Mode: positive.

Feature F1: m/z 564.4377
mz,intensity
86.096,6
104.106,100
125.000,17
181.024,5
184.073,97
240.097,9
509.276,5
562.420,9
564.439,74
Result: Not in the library, but it fragments like LPC 24:0 offset by -44.0262 = -C2H4O. 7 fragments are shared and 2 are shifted. Formula C30H62NO6P, [M+H]+. Treat the relationship as a lead only. RT = 508 s.
Fragment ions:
  m/z 86.096 C5H12N+
  m/z 104.106 C5H14NO+
  m/z 125.000 C2H6O4P+
  m/z 184.073 C5H15NO4P+
  m/z 564.439 C30H63NO6P+ (precursor)

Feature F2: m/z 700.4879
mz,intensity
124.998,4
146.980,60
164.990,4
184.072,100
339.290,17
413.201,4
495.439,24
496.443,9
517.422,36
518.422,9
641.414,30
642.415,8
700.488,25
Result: Ion formula C36H72NNaO8P+; adduct and structure open. Likely class: Glycerophospholipids. Confidence 0.98. RT = 509 s.
Fragment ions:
  m/z 339.290 C24H37N+•
  m/z 495.439 C31H59O4+
  m/z 517.422 C33H57O4+ (loss of C3H15NNaO4P)
  m/z 641.414 C33H63NaO8P+ (loss of C3H9N)
  m/z 700.488 C36H72NNaO8P+ (precursor)

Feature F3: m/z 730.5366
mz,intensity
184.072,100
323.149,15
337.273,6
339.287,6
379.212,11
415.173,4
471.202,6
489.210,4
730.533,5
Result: Lipid: PC 32:2 (C40H76NO8P, [M+H]+). RT = 546 s.
Fragment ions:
  m/z 184.072 C5H15NO4P+
  m/z 337.273 C21H37O3+
  m/z 339.287 C21H39O3+
  m/z 730.533 C40H77NO8P+ (precursor)

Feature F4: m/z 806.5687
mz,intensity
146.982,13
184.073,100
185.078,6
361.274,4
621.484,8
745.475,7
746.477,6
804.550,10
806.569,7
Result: Likely formula C46H80NO8P ([M+H]+, ion C46H81NO8P+). Confidence 0.92. RT = 591 s.
Fragment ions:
  m/z 184.073 C5H15NO4P+
  m/z 806.569 C46H81NO8P+ (precursor)

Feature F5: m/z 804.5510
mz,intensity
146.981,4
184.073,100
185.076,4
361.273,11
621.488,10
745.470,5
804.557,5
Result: Likely formula C46H78NO8P ([M+H]+, ion C46H79NO8P+). Confidence 0.99. RT = 623 s.
Fragment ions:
  m/z 184.073 C5H15NO4P+
  m/z 361.273 C23H37O3+
  m/z 804.557 C46H79NO8P+ (precursor)

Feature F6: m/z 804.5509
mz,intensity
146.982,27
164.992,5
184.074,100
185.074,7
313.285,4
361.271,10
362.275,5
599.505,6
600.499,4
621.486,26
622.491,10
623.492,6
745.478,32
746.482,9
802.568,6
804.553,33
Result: Ion formula C44H80NNaO8P+; adduct and structure open. Likely class: Glycerophospholipids. Confidence 0.98. RT = 645 s.
Fragment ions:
  m/z 146.982 C2H5NaO4P+
  m/z 164.992 C2H7NaO5P+
  m/z 184.074 C12H10NO+
  m/z 361.271 C23H37O3+
  m/z 621.486 C41H65O4+ (loss of C3H15NNaO4P)
  m/z 804.553 C44H80NNaO8P+ (precursor)

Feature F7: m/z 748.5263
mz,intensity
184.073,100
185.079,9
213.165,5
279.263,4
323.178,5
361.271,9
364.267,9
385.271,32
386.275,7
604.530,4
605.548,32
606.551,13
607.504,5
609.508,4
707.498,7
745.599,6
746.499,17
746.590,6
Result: Ion formula probably C43H75NO7P+. Confidence 0.74. RT = 685 s.
Fragment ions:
  m/z 184.073 C5H15NO4P+
  m/z 185.079 C9H13O4+
  m/z 323.178 C25H23+
  m/z 361.271 C23H37O3+
  m/z 385.271 C25H37O3+
  m/z 605.548 C39H73O4+ (loss of C4H2NO3P)
  m/z 607.504 C41H67O3+ (loss of C2H8NO4P)
  m/z 707.498 C41H72O7P+ (loss of C2H3N)

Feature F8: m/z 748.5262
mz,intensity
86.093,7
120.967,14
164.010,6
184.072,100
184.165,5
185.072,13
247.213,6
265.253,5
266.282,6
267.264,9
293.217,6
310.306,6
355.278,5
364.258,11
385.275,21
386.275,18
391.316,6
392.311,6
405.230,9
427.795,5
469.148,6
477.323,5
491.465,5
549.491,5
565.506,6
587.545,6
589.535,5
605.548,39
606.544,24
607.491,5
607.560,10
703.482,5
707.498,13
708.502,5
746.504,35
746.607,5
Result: Ion formula probably C43H75NO7P+. Confidence 0.74. RT = 718 s.
Fragment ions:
  m/z 120.967 C2H2O4P+
  m/z 164.010 C4H7NO4P+
  m/z 184.072 C5H15NO4P+
  m/z 266.282 C18H36N+
  m/z 364.258 C18H39NO4P+
  m/z 385.275 C28H35N+•
  m/z 605.548 C39H73O4+ (loss of C4H2NO3P)
  m/z 707.498 C41H72O7P+ (loss of C2H3N)

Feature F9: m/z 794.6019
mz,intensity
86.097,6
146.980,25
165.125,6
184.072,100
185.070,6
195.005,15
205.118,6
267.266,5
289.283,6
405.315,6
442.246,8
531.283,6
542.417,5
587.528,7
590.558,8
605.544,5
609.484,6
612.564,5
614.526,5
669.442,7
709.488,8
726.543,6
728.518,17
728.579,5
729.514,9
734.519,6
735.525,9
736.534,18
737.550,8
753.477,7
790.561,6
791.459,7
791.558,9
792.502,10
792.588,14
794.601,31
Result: Ion formula C44H86NNaO7P+; adduct and structure open. Another ion of the same compound would help confirm this. Confidence 0.96. RT = 760 s.
Fragment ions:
  m/z 165.125 C9H18NaO+
  m/z 205.118 C11H18NaO2+
  m/z 267.266 C18H35O+
  m/z 605.544 C37H74NaO4+ (loss of C7H12NO3P)
  m/z 612.564 C39H75NNaO2+ (loss of C5H11O5P)
  m/z 735.525 C41H77NaO7P+ (loss of C3H9N)
  m/z 794.601 C44H86NNaO7P+ (precursor)

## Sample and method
Organism or sample type: Homo sapiens
Acquired on: maXis
Method: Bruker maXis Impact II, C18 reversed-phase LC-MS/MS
Material: sputum
Extract: ethyl acetate and methanol
Clinical group: cystic fibrosis
Data set: Longitudinal CF Sputum Samples
Accession: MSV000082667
